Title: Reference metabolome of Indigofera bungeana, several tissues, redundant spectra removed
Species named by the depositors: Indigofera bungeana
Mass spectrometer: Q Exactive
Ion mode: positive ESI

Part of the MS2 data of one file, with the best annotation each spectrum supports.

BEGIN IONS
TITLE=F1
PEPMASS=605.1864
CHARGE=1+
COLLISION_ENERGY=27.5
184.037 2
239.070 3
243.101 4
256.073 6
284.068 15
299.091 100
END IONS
Ion formula C29H33O14+; adduct and structure open. Class: Isoflavonoids.
Annotated peaks: 284.068: C16H12O5+•; 299.091: C17H15O5+

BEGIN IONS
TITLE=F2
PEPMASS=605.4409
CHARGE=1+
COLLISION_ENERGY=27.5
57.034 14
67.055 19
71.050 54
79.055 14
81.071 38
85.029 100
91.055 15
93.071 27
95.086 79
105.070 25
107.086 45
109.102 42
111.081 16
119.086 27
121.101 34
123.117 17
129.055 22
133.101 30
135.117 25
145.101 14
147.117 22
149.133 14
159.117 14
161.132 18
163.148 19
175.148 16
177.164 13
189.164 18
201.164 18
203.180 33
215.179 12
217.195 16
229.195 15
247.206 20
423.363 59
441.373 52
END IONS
Ion formula C36H61O7+; adduct and structure open.
Annotated peaks: 57.034: C3H5O+; 67.055: C5H7+; 71.050: C4H7O+; 79.055: C6H7+; 81.071: C6H9+; 85.029: C4H5O2+; 91.055: C7H7+; 93.071: C7H9+; 95.086: C7H11+; 105.070: C8H9+; 107.086: C8H11+; 109.102: C8H13+; 111.081: C7H11O+; 119.086: C9H11+; 121.101: C9H13+; 123.117: C9H15+; 129.055: C6H9O3+; 133.101: C10H13+; 135.117: C10H15+; 145.101: C11H13+; 147.117: C11H15+; 149.133: C11H17+; 159.117: C12H15+; 161.132: C12H17+; 163.148: C12H19+; 175.148: C13H19+; 177.164: C13H21+; 189.164: C14H21+; 201.164: C15H21+; 203.180: C15H23+; 215.179: C16H23+; 217.195: C16H25+; 229.195: C17H25+; 247.206: C17H27O+; 423.363: C30H47O+; 441.373: C30H49O2+

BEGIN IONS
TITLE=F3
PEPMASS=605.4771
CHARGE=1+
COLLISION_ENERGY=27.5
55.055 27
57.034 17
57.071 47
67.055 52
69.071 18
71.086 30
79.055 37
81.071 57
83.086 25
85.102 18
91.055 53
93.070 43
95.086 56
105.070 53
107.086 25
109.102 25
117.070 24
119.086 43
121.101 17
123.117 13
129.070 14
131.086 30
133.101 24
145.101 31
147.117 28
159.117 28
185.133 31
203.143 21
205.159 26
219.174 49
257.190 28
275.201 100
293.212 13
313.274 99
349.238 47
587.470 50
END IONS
Ion formula C37H65O6+; adduct and structure open.
Annotated peaks: 55.055: C4H7+; 57.034: C3H5O+; 57.071: C4H9+; 67.055: C5H7+; 69.071: C5H9+; 71.086: C5H11+; 79.055: C6H7+; 81.071: C6H9+; 83.086: C6H11+; 85.102: C6H13+; 91.055: C7H7+; 93.070: C7H9+; 95.086: C7H11+; 105.070: C8H9+; 107.086: C8H11+; 109.102: C8H13+; 117.070: C9H9+; 119.086: C9H11+; 121.101: C9H13+; 123.117: C9H15+; 129.070: C10H9+; 131.086: C10H11+; 133.101: C10H13+; 145.101: C11H13+; 147.117: C11H15+; 159.117: C12H15+; 185.133: C14H17+; 203.143: C14H19O+; 205.159: C14H21O+; 219.174: C15H23O+; 257.190: C18H25O+; 275.201: C18H27O2+; 313.274: C19H37O3+; 349.238: C21H33O4+

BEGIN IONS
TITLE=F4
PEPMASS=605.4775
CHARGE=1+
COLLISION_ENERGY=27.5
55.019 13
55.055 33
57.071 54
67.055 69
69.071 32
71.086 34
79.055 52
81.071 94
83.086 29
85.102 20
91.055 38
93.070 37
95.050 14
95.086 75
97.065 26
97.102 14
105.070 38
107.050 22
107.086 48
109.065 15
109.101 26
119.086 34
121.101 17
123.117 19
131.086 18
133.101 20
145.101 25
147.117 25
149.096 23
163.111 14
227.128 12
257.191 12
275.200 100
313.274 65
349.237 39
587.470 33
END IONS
Ion formula C37H65O6+; adduct and structure open.
Annotated peaks: 55.019: C3H3O+; 55.055: C4H7+; 57.071: C4H9+; 67.055: C5H7+; 69.071: C5H9+; 71.086: C5H11+; 79.055: C6H7+; 81.071: C6H9+; 83.086: C6H11+; 85.102: C6H13+; 91.055: C7H7+; 93.070: C7H9+; 95.050: C6H7O+; 95.086: C7H11+; 97.065: C6H9O+; 97.102: C7H13+; 105.070: C8H9+; 107.050: C7H7O+; 107.086: C8H11+; 109.065: C7H9O+; 109.101: C8H13+; 119.086: C9H11+; 121.101: C9H13+; 123.117: C9H15+; 131.086: C10H11+; 133.101: C10H13+; 145.101: C11H13+; 147.117: C11H15+; 149.096: C10H13O+; 163.111: C11H15O+; 227.128: C12H19O4+; 257.191: C18H25O+; 275.200: C18H27O2+; 313.274: C19H37O3+; 349.237: C21H33O4+

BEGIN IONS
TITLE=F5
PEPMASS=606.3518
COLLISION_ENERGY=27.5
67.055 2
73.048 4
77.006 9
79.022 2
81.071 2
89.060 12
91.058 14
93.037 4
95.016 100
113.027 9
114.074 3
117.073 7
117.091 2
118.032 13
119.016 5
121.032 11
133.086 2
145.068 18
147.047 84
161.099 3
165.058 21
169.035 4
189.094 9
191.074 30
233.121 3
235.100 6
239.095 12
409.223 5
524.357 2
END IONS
Unassigned.

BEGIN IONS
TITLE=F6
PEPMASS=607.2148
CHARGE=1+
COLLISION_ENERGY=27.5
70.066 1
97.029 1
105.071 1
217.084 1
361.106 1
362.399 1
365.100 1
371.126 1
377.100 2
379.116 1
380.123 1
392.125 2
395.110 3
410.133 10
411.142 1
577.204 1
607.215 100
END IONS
Likely formula C31H36O11 ([M+Na]+, ion C31H36NaO11+). Class: 2-arylbenzofuran flavonoids.
Annotated peaks: 97.029: C5H5O2+; 105.071: C8H9+; 217.084: C11H14NaO3+; 361.106: C22H17O5+; 365.100: C19H18NaO6+; 371.126: C22H20NaO4+; 377.100: C20H18NaO6+; 379.116: C20H20NaO6+; 392.125: C23H20O6+•; 395.110: C20H20NaO7+; 410.133: C21H23NaO7+•; 411.142: C21H24NaO7+; 577.204: C30H34NaO10+; 607.215: precursor
Structure candidates for C31H36O11 [M+Na]+, most likely first: buddlenol B, COc1cc(C(O)C(CO)Oc2c(OC)cc(C3Oc4c(OC)cc(C=CCO)cc4C3CO)cc2OC)ccc1O 47%; something else 53%

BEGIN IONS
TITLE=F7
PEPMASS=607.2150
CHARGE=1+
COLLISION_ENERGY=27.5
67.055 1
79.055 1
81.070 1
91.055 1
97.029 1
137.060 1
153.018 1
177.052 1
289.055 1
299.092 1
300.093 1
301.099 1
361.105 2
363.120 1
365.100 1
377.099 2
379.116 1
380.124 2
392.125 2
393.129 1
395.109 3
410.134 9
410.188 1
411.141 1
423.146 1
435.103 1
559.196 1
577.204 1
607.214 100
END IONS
Likely formula C31H36O11 ([M+Na]+, ion C31H36NaO11+). Class: 2-arylbenzofuran flavonoids.
Annotated peaks: 67.055: C5H7+; 79.055: C6H7+; 81.070: C6H9+; 91.055: C7H7+; 97.029: C5H5O2+; 137.060: C8H9O2+; 153.018: C7H5O4+; 177.052: C8H10NaO3+; 289.055: C11H13O9+; 299.092: C17H15O5+; 361.105: C20H18NaO5+; 363.120: C20H20NaO5+; 365.100: C19H18NaO6+; 377.099: C20H18NaO6+; 379.116: C20H20NaO6+; 380.124: C20H21NaO6+•; 392.125: C23H20O6+•; 395.109: C20H20NaO7+; 410.134: C21H23NaO7+•; 411.141: C21H24NaO7+; 559.196: C30H32NaO9+; 577.204: C30H34NaO10+; 607.214: precursor
Structure candidates for C31H36O11 [M+Na]+, most likely first: buddlenol B, COc1cc(C(O)C(CO)Oc2c(OC)cc(C3Oc4c(OC)cc(C=CCO)cc4C3CO)cc2OC)ccc1O 47%; something else 53%

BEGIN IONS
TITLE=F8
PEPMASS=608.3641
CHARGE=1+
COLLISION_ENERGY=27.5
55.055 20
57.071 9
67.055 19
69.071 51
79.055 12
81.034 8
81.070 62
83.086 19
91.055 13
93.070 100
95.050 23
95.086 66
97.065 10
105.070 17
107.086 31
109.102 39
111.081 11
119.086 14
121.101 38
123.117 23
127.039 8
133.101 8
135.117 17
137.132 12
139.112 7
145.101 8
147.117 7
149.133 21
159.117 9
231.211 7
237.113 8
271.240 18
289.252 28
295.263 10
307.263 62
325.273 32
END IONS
Likely formula C29H50O12 ([M+NH4]+, ion C29H54NO12+).
Annotated peaks: 55.055: C4H7+; 57.071: C4H9+; 67.055: C5H7+; 69.071: C5H9+; 79.055: C6H7+; 81.034: C5H5O+; 81.070: C6H9+; 83.086: C6H11+; 91.055: C7H7+; 93.070: C7H9+; 95.050: C6H7O+; 95.086: C7H11+; 97.065: C6H9O+; 105.070: C8H9+; 107.086: C8H11+; 109.102: C8H13+; 111.081: C7H11O+; 119.086: C9H11+; 121.101: C9H13+; 123.117: C9H15+; 127.039: C6H7O3+; 133.101: C10H13+; 135.117: C10H15+; 137.132: C10H17+; 139.112: C9H15O+; 145.101: C11H13+; 147.117: C11H15+; 149.133: C11H17+; 159.117: C12H15+; 231.211: C17H27+; 237.113: C13H17O4+; 289.252: C20H33O+; 295.263: C19H35O2+; 307.263: C20H35O2+

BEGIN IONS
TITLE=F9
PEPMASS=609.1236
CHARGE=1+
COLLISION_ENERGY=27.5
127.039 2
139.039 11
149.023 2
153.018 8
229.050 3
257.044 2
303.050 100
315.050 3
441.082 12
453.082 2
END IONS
Likely formula C30H24O14 ([M+H]+, ion C30H25O14+).
Annotated peaks: 139.039: C7H7O3+; 153.018: C7H5O4+; 303.050: C15H11O7+; 441.082: C22H17O10+
Structure candidates for C30H24O14 [M+H]+, most likely first: Oc1cc(O)c2c(c1)OC1(c3cc(O)c(O)c(O)c3)Oc3cc(O)c4c(c3C2C1O)OC(c1cc(O)c(O)c(O)c1)C(O)C4 8%; Oc1cc(O)c2c(c1)OC1(c3cc(O)c(O)c(O)c3)Oc3cc4c(c(O)c3C2C1O)CC(O)C(c1cc(O)c(O)c(O)c1)O4 8%; something else 84%

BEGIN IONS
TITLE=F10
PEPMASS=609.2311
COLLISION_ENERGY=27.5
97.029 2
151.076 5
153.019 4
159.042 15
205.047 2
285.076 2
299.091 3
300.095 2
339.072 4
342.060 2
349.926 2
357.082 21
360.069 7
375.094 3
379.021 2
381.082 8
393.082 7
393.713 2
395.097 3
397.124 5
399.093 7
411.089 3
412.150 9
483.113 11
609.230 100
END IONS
Unknown.

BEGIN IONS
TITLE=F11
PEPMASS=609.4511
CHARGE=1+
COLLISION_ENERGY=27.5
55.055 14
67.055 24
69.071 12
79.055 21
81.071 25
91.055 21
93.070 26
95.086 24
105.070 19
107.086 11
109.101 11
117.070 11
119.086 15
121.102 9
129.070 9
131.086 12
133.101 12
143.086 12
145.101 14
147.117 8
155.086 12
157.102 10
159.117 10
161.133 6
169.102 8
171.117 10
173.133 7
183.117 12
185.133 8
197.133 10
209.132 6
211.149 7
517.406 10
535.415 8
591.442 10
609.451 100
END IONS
Ion formula C39H61O5+; adduct and structure open.
Annotated peaks: 55.055: C4H7+; 67.055: C5H7+; 69.071: C5H9+; 79.055: C6H7+; 81.071: C6H9+; 91.055: C7H7+; 93.070: C7H9+; 95.086: C7H11+; 105.070: C8H9+; 107.086: C8H11+; 109.101: C8H13+; 117.070: C9H9+; 119.086: C9H11+; 121.102: C9H13+; 129.070: C10H9+; 131.086: C10H11+; 133.101: C10H13+; 143.086: C11H11+; 145.101: C11H13+; 147.117: C11H15+; 155.086: C12H11+; 157.102: C12H13+; 159.117: C12H15+; 161.133: C12H17+; 169.102: C13H13+; 171.117: C13H15+; 173.133: C13H17+; 183.117: C14H15+; 185.133: C14H17+; 197.133: C15H17+; 209.132: C16H17+; 211.149: C16H19+; 517.406: C36H53O2+; 535.415: C36H55O3+; 591.442: C39H59O4+; 609.451: precursor

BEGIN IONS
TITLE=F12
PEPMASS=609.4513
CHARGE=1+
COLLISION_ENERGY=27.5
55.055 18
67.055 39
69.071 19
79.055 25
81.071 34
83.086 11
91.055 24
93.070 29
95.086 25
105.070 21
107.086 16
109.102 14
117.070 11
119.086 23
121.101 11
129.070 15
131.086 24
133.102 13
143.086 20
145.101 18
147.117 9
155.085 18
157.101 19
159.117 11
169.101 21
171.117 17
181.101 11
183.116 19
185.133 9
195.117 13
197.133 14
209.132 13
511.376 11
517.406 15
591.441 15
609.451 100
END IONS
Ion formula C39H61O5+; adduct and structure open.
Annotated peaks: 55.055: C4H7+; 67.055: C5H7+; 69.071: C5H9+; 79.055: C6H7+; 81.071: C6H9+; 83.086: C6H11+; 91.055: C7H7+; 93.070: C7H9+; 95.086: C7H11+; 105.070: C8H9+; 107.086: C8H11+; 109.102: C8H13+; 117.070: C9H9+; 119.086: C9H11+; 121.101: C9H13+; 129.070: C10H9+; 131.086: C10H11+; 133.102: C10H13+; 143.086: C11H11+; 145.101: C11H13+; 147.117: C11H15+; 155.085: C12H11+; 157.101: C12H13+; 159.117: C12H15+; 169.101: C13H13+; 171.117: C13H15+; 181.101: C14H13+; 183.116: C14H15+; 185.133: C14H17+; 195.117: C15H15+; 197.133: C15H17+; 209.132: C16H17+; 591.441: C39H59O4+; 609.451: precursor

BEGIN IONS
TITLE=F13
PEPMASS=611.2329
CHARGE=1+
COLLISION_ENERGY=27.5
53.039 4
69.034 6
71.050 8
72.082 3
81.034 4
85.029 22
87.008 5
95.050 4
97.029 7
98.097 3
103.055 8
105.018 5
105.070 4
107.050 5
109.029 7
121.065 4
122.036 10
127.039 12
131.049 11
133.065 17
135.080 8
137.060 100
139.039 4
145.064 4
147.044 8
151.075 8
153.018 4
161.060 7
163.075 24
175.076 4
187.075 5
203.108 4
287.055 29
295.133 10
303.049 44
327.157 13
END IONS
Ion formula C29H39O14+; adduct and structure open.
Annotated peaks: 69.034: C4H5O+; 71.050: C4H7O+; 85.029: C4H5O2+; 87.008: C3H3O3+; 97.029: C5H5O2+; 103.055: C8H7+; 105.018: C3H5O4+; 105.070: C8H9+; 107.050: C7H7O+; 109.029: C6H5O2+; 122.036: C7H6O2+•; 127.039: C6H7O3+; 131.049: C9H7O+; 133.065: C9H9O+; 135.080: C9H11O+; 137.060: C8H9O2+; 139.039: C7H7O3+; 147.044: C9H7O2+; 151.075: C9H11O2+; 153.018: C7H5O4+; 161.060: C10H9O2+; 163.075: C10H11O2+; 175.076: C11H11O2+; 187.075: C12H11O2+; 287.055: C15H11O6+; 295.133: C19H19O3+; 303.049: C15H11O7+

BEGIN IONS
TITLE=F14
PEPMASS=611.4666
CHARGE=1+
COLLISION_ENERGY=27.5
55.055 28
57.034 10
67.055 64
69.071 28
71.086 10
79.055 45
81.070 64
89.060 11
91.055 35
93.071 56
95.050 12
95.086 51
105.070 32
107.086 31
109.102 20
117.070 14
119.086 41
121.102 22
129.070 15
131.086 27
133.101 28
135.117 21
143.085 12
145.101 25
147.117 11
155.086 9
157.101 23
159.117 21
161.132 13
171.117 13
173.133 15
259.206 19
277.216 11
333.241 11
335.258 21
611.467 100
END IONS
Ion formula C39H63O5+; adduct and structure open.
Annotated peaks: 55.055: C4H7+; 57.034: C3H5O+; 67.055: C5H7+; 69.071: C5H9+; 71.086: C5H11+; 79.055: C6H7+; 81.070: C6H9+; 91.055: C7H7+; 93.071: C7H9+; 95.050: C6H7O+; 95.086: C7H11+; 105.070: C8H9+; 107.086: C8H11+; 109.102: C8H13+; 117.070: C9H9+; 119.086: C9H11+; 121.102: C9H13+; 129.070: C10H9+; 131.086: C10H11+; 133.101: C10H13+; 135.117: C10H15+; 143.085: C11H11+; 145.101: C11H13+; 147.117: C11H15+; 155.086: C12H11+; 157.101: C12H13+; 159.117: C12H15+; 161.132: C12H17+; 171.117: C13H15+; 173.133: C13H17+; 259.206: C18H27O+; 277.216: C18H29O2+; 335.258: C21H35O3+; 611.467: precursor

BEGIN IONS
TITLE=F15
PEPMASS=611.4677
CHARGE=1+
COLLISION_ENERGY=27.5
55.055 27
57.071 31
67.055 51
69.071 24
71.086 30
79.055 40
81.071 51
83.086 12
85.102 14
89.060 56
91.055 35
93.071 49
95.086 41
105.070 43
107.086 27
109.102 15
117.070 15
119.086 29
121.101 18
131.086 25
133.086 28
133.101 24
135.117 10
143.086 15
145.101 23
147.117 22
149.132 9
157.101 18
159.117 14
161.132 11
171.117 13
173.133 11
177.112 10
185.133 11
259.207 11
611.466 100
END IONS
Ion formula C39H63O5+; adduct and structure open.
Annotated peaks: 55.055: C4H7+; 57.071: C4H9+; 67.055: C5H7+; 69.071: C5H9+; 71.086: C5H11+; 79.055: C6H7+; 81.071: C6H9+; 83.086: C6H11+; 85.102: C6H13+; 91.055: C7H7+; 93.071: C7H9+; 95.086: C7H11+; 105.070: C8H9+; 107.086: C8H11+; 109.102: C8H13+; 117.070: C9H9+; 119.086: C9H11+; 121.101: C9H13+; 131.086: C10H11+; 133.101: C10H13+; 135.117: C10H15+; 143.086: C11H11+; 145.101: C11H13+; 147.117: C11H15+; 149.132: C11H17+; 157.101: C12H13+; 159.117: C12H15+; 161.132: C12H17+; 171.117: C13H15+; 173.133: C13H17+; 185.133: C14H17+; 259.207: C18H27O+; 611.466: precursor

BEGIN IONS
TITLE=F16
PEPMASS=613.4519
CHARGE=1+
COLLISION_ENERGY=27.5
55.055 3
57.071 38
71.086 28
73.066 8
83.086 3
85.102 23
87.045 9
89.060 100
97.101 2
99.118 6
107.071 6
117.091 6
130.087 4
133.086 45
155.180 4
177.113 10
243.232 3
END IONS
Ion formula C31H65O11+; adduct and structure open. Class: Organooxygen compounds.
Annotated peaks: 57.071: C4H9+; 71.086: C5H11+; 73.066: C4H9O+; 85.102: C6H13+; 87.045: C4H7O2+; 89.060: C4H9O2+; 99.118: C7H15+; 107.071: C4H11O3+; 117.091: C6H13O2+; 133.086: C6H13O3+; 155.180: C11H23+; 177.113: C8H17O4+

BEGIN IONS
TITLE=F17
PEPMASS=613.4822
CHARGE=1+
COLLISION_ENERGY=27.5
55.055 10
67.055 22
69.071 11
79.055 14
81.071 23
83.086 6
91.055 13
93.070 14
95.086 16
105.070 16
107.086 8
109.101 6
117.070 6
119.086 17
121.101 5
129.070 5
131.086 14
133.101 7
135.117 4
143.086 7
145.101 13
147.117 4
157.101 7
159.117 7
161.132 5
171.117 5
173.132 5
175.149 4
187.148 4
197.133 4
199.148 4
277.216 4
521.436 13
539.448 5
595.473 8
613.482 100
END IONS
Likely formula C39H64O5 ([M+H]+, ion C39H65O5+). Class: Glycerolipids.
Annotated peaks: 55.055: C4H7+; 67.055: C5H7+; 69.071: C5H9+; 79.055: C6H7+; 81.071: C6H9+; 83.086: C6H11+; 91.055: C7H7+; 93.070: C7H9+; 95.086: C7H11+; 105.070: C8H9+; 107.086: C8H11+; 109.101: C8H13+; 117.070: C9H9+; 119.086: C9H11+; 121.101: C9H13+; 129.070: C10H9+; 131.086: C10H11+; 133.101: C10H13+; 135.117: C10H15+; 143.086: C11H11+; 145.101: C11H13+; 147.117: C11H15+; 157.101: C12H13+; 159.117: C12H15+; 161.132: C12H17+; 171.117: C13H15+; 173.132: C13H17+; 175.149: C13H19+; 187.148: C14H19+; 197.133: C15H17+; 199.148: C15H19+; 277.216: C18H29O2+; 521.436: C36H57O2+; 539.448: C36H59O3+; 595.473: C39H63O4+; 613.482: precursor

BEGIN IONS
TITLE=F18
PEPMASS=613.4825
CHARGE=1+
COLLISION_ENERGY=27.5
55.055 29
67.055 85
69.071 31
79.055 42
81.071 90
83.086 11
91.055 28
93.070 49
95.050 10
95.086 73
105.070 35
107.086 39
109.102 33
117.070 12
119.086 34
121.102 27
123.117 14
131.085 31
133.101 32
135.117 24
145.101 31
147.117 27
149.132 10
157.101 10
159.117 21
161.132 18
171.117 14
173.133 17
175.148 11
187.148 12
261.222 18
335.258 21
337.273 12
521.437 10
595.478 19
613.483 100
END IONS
Likely formula C39H64O5 ([M+H]+, ion C39H65O5+). Class: Glycerolipids.
Annotated peaks: 55.055: C4H7+; 67.055: C5H7+; 69.071: C5H9+; 79.055: C6H7+; 81.071: C6H9+; 83.086: C6H11+; 91.055: C7H7+; 93.070: C7H9+; 95.050: C6H7O+; 95.086: C7H11+; 105.070: C8H9+; 107.086: C8H11+; 109.102: C8H13+; 117.070: C9H9+; 119.086: C9H11+; 121.102: C9H13+; 123.117: C9H15+; 131.085: C10H11+; 133.101: C10H13+; 135.117: C10H15+; 145.101: C11H13+; 147.117: C11H15+; 149.132: C11H17+; 157.101: C12H13+; 159.117: C12H15+; 161.132: C12H17+; 171.117: C13H15+; 173.133: C13H17+; 175.148: C13H19+; 187.148: C14H19+; 261.222: C18H29O+; 335.258: C21H35O3+; 337.273: C21H37O3+; 521.437: C36H57O2+; 613.483: precursor
